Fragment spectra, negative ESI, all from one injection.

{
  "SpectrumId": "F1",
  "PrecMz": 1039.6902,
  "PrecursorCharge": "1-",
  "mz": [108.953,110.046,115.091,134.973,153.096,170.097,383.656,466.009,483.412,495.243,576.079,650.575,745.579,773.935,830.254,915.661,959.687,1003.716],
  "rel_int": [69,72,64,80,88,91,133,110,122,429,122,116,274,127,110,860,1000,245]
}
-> No annotation. Retention time: 5.4 min. Energy setting: 35.

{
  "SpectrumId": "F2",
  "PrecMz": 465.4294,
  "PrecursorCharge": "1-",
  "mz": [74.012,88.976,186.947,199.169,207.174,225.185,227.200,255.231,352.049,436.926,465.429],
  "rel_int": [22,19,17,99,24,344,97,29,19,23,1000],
  "ion": ["","","","C12H23O2-","C14H23O-","C14H25O2-","C14H27O2-","C16H31O2-","","","precursor"]
}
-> Ion C30H57O3-, likely [M-H]- of C30H58O3; structure open. Retention time: 5.3 min. Energy setting: 35.
Chance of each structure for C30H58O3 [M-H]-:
0.15 16-hydroxyhexadecyl (Z)-tetradec-9-enoate, CCCCC=CCCCCCCCC(=O)OCCCCCCCCCCCCCCCCO
0.10 [(Z,12R)-12-hydroxyoctadec-9-enyl] dodecanoate, CCCCCCCCCCCC(=O)OCCCCCCCCC=CCC(O)CCCCCC
0.04 tetradecanoyl hexadecanoate, CCCCCCCCCCCCCCCC(=O)OC(=O)CCCCCCCCCCCCC
0.04 CCCCCCCCCCCCCCCC(O)C(C=O)C(=O)CCCCCCCCCCC (in silico)
0.67 something else

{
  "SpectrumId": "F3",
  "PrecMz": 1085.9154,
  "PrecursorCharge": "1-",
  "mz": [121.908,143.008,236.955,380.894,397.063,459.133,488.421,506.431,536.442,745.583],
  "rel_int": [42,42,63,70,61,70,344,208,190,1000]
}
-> No annotation. Retention time: 5.4 min. Energy setting: 35.

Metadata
Organism: Homo sapiens
MS platform: Obitrap ID-X Tribrid
Method: HILIC, negative ESI, metabolomics
Clinical group: deceased body donor
Material: tibial bone
Time: 872 days post-mortem
Decomposition stage: Skeletonised
Data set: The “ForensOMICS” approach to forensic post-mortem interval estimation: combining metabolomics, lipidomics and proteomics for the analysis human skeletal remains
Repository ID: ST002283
